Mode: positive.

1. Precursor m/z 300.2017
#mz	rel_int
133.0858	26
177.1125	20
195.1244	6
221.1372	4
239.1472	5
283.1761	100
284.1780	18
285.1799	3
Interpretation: C12H26O7, seen as [M+NH4]+; assigned to Hexaethylene glycol, OCCOCCOCCOCCOCCOCCO. Class: Organooxygen compounds. Observed at 1.1 min.
Peak formulas, by exact mass: 133.0858 = C6H13O3+ from *CCOCCOCCO; 239.1472 = C10H23O6+ from *OCCOCCOCCOCCOCCO; 283.1761 = C12H27O7+
Candidates for C12H26O7 [M+NH4]+, with the chance of each: 0.95 Hexaethylene glycol, OCCOCCOCCOCCOCCOCCO; 0.05 none of these

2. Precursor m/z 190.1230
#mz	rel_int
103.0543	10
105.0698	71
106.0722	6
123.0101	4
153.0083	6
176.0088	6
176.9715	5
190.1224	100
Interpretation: Ion formula C12H16NO+; adduct and structure open. Observed at 1.5 min.
Peak formulas, by exact mass: 103.0543 = C8H7+; 105.0698 = C8H9+; 190.1224 = precursor

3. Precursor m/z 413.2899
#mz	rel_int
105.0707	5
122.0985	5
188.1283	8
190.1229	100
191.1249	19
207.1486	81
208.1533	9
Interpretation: Ion formula C24H37N4O2+; adduct and structure open. Class: Benzene and substituted derivatives. Observed at 1.8 min.
Peak formulas, by exact mass: 105.0707 = C8H9+; 190.1229 = C12H16NO+; 207.1486 = C12H19N2O+

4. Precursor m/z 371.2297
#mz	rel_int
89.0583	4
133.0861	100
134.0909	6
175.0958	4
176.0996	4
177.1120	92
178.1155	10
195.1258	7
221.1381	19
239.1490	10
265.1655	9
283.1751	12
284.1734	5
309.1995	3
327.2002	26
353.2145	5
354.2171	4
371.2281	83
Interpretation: Ion formula C16H35O9+; adduct and structure open. Class: Organooxygen compounds. Observed at 2.6 min.
Peak formulas, by exact mass: 133.0861 = C6H13O3+; 177.1120 = C8H17O4+; 221.1381 = C10H21O5+; 239.1490 = C10H23O6+; 265.1655 = C12H25O6+; 283.1751 = C12H27O7+; 327.2002 = C14H31O8+; 353.2145 = C16H33O8+; 371.2281 = precursor

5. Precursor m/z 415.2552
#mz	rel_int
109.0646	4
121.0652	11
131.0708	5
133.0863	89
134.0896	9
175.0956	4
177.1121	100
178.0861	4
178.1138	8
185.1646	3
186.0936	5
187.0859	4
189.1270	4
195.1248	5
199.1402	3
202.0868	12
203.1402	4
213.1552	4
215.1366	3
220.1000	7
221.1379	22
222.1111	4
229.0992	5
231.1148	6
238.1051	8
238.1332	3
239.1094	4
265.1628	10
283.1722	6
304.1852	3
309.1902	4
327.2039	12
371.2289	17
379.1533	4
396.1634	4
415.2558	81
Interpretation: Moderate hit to Nonaethylene glycol, OCCOCCOCCOCCOCCOCCOCCOCCOCCO; C18H38O10 as [M+H]+. The formula is firmer than the structure. Compound class: Organic oxygen compounds > Organooxygen compounds. Observed at 2.7 min.
Peak formulas, by exact mass: 131.0708 = C6H11O3+; 133.0863 = C6H13O3+; 175.0956 = C8H15O4+; 177.1121 = C8H17O4+; 221.1379 = C10H21O5+; 265.1628 = C12H25O6+; 309.1902 = C14H29O7+; 371.2289 = C16H35O9+; 415.2558 = precursor

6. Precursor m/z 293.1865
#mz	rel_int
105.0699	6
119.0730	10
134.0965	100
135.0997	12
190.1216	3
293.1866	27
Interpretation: C16H25N2O3+; most likely C16H24N2O3 as [M+H]+. No structure assigned. Class: Carboxylic acids and derivatives. Observed at 2.7 min.
Peak formulas, by exact mass: 105.0699 = C8H9+; 134.0965 = C9H12N+; 293.1866 = precursor

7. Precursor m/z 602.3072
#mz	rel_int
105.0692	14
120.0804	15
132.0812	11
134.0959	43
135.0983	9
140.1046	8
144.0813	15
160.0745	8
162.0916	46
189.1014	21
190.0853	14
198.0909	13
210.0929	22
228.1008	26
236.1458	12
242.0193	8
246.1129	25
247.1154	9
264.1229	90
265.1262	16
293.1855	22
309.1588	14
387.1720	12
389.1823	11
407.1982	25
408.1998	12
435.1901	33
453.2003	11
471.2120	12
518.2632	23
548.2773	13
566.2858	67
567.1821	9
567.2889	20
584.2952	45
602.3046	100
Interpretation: Best formula C30H38F3N7O3 as [M+H]+; not identified further. Observed at 2.8 min.
Peak formulas, by exact mass: 105.0692 = C8H9+; 120.0804 = C8H10N+; 134.0959 = C9H12N+; 189.1014 = C11H13N2O+; 293.1855 = C16H25N2O3+; 518.2632 = C28H35F3N3O3+; 548.2773 = C30H33F3N7+; 566.2858 = C30H35F3N7O+; 584.2952 = C30H37F3N7O2+; 602.3046 = precursor

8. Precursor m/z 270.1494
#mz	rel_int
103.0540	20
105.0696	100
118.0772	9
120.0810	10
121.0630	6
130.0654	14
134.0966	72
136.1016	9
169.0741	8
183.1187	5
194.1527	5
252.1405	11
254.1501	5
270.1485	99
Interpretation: C17H20NO2+; most likely C17H19NO2 as [M+H]+. No structure assigned. Observed at 2.8 min.
Peak formulas, by exact mass: 103.0540 = C8H7+; 105.0696 = C8H9+; 120.0810 = C8H10N+; 130.0654 = C9H8N+; 134.0966 = C9H12N+; 270.1485 = precursor
Candidates for C17H19NO2 [M+H]+, with the chance of each: 0.07 2-hydroxy-3-phenyl-N-(2-phenylethyl)propanamide, O=C(NCCc1ccccc1)C(O)Cc1ccccc1 (in silico); 0.05 4-[2-(3-phenylprop-2-enylamino)ethyl]benzene-1,2-diol, Oc1ccc(CCNCC=Cc2ccccc2)cc1O; 0.04 3-phenyl-2-(2-phenylethylamino)propanoic acid, O=C(O)C(Cc1ccccc1)NCCc1ccccc1; 0.84 none of these

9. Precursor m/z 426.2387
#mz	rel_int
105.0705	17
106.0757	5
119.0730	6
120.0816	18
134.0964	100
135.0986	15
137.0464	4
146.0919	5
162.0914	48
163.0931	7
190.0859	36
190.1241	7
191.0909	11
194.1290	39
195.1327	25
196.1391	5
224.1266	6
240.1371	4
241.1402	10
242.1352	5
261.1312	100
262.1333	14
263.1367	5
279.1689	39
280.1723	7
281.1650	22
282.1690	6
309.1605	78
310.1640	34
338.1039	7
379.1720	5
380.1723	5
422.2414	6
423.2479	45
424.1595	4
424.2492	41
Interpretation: C24H32N3O4+; most likely C24H31N3O4 as [M+H]+. No structure assigned. Class: Carboxylic acids and derivatives. Observed at 2.9 min.
Peak formulas, by exact mass: 105.0705 = C8H9+; 120.0816 = C8H10N+; 134.0964 = C9H12N+; 146.0919 = C5H12N3O2+; 162.0914 = C10H12NO+; 190.0859 = C11H12NO2+; 194.1290 = C10H16N3O+; 195.1327 = C7H19N2O4+; 224.1266 = C12H18NO3+; 279.1689 = C15H23N2O3+; 281.1650 = C18H21N2O+; 309.1605 = C19H21N2O2+
Candidates for C24H31N3O4 [M+H]+, with the chance of each: 0.18 CC(C)C(NC(=O)C(Cc1ccccc1)N(C)C(=O)C(N)Cc1ccccc1)C(=O)O (in silico); 0.82 none of these

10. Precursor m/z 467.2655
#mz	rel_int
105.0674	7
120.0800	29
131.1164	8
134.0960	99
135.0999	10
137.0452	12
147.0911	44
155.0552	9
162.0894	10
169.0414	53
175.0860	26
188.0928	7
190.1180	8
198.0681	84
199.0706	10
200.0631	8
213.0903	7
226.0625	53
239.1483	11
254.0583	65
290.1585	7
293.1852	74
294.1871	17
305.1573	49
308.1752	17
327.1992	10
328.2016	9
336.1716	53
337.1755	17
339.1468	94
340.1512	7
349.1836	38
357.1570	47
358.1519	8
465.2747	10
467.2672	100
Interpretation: Ion formula C26H35N4O4+; adduct and structure open. Another ion of the same compound would help confirm this. Observed at 2.9 min.
Peak formulas, by exact mass: 120.0800 = C8H10N+; 134.0960 = C9H12N+; 137.0452 = C5H5N4O+; 147.0911 = C9H11N2+; 155.0552 = C5H7N4O2+; 175.0860 = C10H11N2O+; 188.0928 = C8H14NO4+; 190.1180 = C7H16N3O3+; 198.0681 = C13H10O2+•; 213.0903 = C14H13O2+; 293.1852 = C16H25N2O3+; 308.1752 = C19H22N3O+; 327.1992 = C24H25N+•; 328.2016 = C19H26N3O2+; 336.1716 = C20H22N3O2+; 357.1570 = C18H21N4O4+; 467.2672 = precursor

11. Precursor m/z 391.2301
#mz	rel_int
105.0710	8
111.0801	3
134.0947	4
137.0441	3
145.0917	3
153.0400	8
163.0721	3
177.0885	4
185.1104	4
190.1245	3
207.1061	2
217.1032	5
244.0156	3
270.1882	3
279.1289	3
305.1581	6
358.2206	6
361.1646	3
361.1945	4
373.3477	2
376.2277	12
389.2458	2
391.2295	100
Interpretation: No confident match or formula. Observed at 2.9 min.

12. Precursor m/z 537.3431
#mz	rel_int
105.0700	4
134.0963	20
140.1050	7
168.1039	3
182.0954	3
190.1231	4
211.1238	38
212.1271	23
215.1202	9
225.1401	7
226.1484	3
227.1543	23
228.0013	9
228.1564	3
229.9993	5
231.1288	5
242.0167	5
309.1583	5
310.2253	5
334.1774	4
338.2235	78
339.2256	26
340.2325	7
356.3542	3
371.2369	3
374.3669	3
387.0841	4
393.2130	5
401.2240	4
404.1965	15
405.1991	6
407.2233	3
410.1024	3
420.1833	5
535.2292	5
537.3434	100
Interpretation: Ion formula C31H45N4O4+; adduct and structure open. Observed at 3.0 min.
Peak formulas, by exact mass: 105.0700 = C8H9+; 134.0963 = C9H12N+; 182.0954 = C13H12N+; 190.1231 = C12H16NO+; 211.1238 = C14H15N2+; 212.1271 = C11H18NO3+; 227.1543 = C15H19N2+; 309.1583 = C19H21N2O2+; 334.1774 = C17H24N3O4+; 338.2235 = C21H28N3O+; 404.1965 = C26H28O4+•; 407.2233 = C26H31O4+; 537.3434 = precursor

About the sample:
Organism: Cyanobacteria
Mass spectrometer: maXis
Project: Cyanobacteria Plate 32 33 34
Accession: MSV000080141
